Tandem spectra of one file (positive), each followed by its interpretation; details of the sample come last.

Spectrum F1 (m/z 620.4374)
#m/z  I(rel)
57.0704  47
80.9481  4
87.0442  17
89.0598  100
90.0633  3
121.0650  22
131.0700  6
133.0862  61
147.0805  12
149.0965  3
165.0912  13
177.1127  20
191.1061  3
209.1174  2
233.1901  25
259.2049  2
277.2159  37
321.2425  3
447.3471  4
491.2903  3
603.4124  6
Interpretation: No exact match. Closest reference: Nonoxynol-9, CCCCCCCCCc1ccc(OCCOCCOCCOCCOCCOCCOCCOCCOCCO)cc1 ([M+NH4]+ 634.4525), shifted by -14.0157 (-CH2). Ion C32H62NO10+, neutral C32H58O10. Most simply one CH2 fewer (demethylated form or lower homolog), position undetermined. The link is tentative. tR 267 s.
Peak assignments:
57.0704: C4H9+
87.0442: C4H7O2+
89.0598: C4H9O2+
121.0650: C8H9O+
131.0700: C6H11O3+
133.0862: C6H13O3+
147.0805: C10H11O+
149.0965: C10H13O+
165.0912: C10H13O2+
177.1127: C8H17O4+
191.1061: C12H15O2+
209.1174: C12H17O3+
233.1901: C16H25O+
259.2049: C18H27O+
277.2159: C18H29O2+
321.2425: C20H33O3+
603.4124: C32H59O10+

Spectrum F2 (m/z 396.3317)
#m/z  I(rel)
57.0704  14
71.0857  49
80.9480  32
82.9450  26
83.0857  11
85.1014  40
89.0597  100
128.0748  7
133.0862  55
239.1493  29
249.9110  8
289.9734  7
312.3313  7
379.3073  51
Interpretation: C20H46NO6+; most likely C20H42O6 as [M+NH4]+. No structure assigned. Likely class: Organooxygen compounds. (p = 0.98). tR 253 s.
Ranked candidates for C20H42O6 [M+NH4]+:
2-[2-[2-[2-(2-decoxyethoxy)ethoxy]ethoxy]ethoxy]ethanol, CCCCCCCCCCOCCOCCOCCOCCOCCO: 0.21
CCCCCCC(C)CCOCCOCCOCCOCCOCCO: 0.07
CCCCCCCCC(C)OCCOCCOCCOCCOCCO: 0.04
something else: 0.68
Peak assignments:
57.0704: C4H9+
71.0857: C5H11+
83.0857: C6H11+
85.1014: C6H13+
89.0597: C4H9O2+
133.0862: C6H13O3+
239.1493: C10H23O6+
379.3073: C20H43O6+

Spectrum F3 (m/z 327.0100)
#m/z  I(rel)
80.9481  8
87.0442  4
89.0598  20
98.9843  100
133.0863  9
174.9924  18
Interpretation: Composition C9H19Cl3O4P+; not identified further. Likely class: Organic phosphoric acids and derivatives. (p = 0.98). tR 221 s.
Ranked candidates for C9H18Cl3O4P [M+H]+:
Tris(1-chloro-2-propyl)phosphate, CC(CCl)OP(=O)(OC(C)CCl)OC(C)CCl: 0.28
bis(1-chloropropan-2-yl) 2-chloropropyl phosphate, CC(Cl)COP(=O)(OC(C)CCl)OC(C)CCl: 0.05
Tris(2-chloropropyl) phosphate, CC(Cl)COP(=O)(OCC(C)Cl)OCC(C)Cl: 0.04
something else: 0.63

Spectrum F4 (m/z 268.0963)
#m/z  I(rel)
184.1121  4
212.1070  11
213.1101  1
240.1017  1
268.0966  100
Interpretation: Composition C16H14NO3+; not identified further. Likely class: Coumarins and derivatives. (p = 0.99). tR 224 s.
Ranked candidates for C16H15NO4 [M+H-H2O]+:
Coumarin 343, O=C(O)c1cc2cc3c4c(c2oc1=O)CCCN4CCC3: 0.30
something else: 0.70
Peak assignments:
184.1121: C13H14N+
212.1070: C14H14NO+
240.1017: C15H14NO2+
268.0966: C16H14NO3+ precursor

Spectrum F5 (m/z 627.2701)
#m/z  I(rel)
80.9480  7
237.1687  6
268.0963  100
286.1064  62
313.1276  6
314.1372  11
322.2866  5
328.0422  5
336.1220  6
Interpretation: Composition C36H39N2O8+; not identified further. Likely class: Coumarins and derivatives. (p = 0.99). tR 226 s.
Ranked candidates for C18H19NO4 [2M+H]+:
Coumarin 314, CCOC(=O)c1cc2cc3c4c(c2oc1=O)CCCN4CCC3: 0.30
something else: 0.70
Peak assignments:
237.1687: C11H25O5+
268.0963: C16H14NO3+
286.1064: C16H16NO4+
313.1276: C15H21O7+
314.1372: C18H20NO4+
336.1220: C20H18NO4+

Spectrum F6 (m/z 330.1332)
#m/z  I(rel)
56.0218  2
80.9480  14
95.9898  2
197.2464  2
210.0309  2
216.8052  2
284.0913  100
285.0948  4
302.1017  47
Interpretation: C18H20NO5+; most likely C18H19NO5 as [M+H]+. No structure assigned. (p = 0.96). tR 195 s.
Peak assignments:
284.0913: C16H14NO4+
302.1017: C16H16NO5+

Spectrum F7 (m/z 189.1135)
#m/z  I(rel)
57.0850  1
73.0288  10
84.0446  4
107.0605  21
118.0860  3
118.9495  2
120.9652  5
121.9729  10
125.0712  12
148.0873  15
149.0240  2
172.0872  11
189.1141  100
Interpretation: Composition C10H13N4+; not identified further. (p = 0.94). tR 313 s.
Peak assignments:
107.0605: C6H7N2+
148.0873: C8H10N3+
172.0872: C10H10N3+
189.1141: C10H13N4+ precursor

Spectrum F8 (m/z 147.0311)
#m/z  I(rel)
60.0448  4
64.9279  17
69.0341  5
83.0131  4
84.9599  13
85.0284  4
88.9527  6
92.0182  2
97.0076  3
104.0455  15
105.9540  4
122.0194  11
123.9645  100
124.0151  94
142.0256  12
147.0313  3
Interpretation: Unknown. tR 205 s.

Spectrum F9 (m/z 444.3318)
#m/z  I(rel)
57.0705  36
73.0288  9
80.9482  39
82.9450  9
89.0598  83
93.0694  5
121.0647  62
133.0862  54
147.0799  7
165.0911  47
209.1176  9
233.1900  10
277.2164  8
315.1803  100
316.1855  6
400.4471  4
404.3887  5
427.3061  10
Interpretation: Composition C24H46NO6+; not identified further. Likely class: Benzene and substituted derivatives. (p = 1.00). tR 270 s.
Peak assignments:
57.0705: C4H9+
73.0288: C3H5O2+
93.0694: C7H9+
121.0647: C8H9O+
147.0799: C10H11O+
165.0911: C10H13O2+
209.1176: C12H17O3+
233.1900: C16H25O+
315.1803: C16H27O6+
427.3061: C24H43O6+

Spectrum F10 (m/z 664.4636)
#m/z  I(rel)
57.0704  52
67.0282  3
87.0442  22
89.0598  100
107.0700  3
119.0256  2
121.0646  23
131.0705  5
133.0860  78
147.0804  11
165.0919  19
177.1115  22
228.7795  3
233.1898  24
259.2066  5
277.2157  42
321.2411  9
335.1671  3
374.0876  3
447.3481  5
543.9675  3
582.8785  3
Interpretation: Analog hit: Nonoxynol-9 | CCCCCCCCCc1ccc(OCCOCCOCCOCCOCCOCCOCCOCCOCCO)cc1 | [M+NH4]+ | delta +30.0106 | +CH2O. Ion C34H66NO11+, neutral C34H62O11. The formula is firmer than the structure. tR 267 s.
Peak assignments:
57.0704: C4H9+
87.0442: C4H7O2+
89.0598: C4H9O2+
107.0700: C4H11O3+
121.0646: C8H9O+
131.0705: C6H11O3+
133.0860: C6H13O3+
147.0804: C10H11O+
165.0919: C10H13O2+
177.1115: C8H17O4+
277.2157: C18H29O2+
321.2411: C20H33O3+

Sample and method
Mass spectrometer: Q Exactive
Preparation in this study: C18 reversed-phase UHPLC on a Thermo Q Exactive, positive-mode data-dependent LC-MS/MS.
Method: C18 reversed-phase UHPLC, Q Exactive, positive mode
Material: standard mix
Run type: standard
Project: EMP 500 Metabolomics
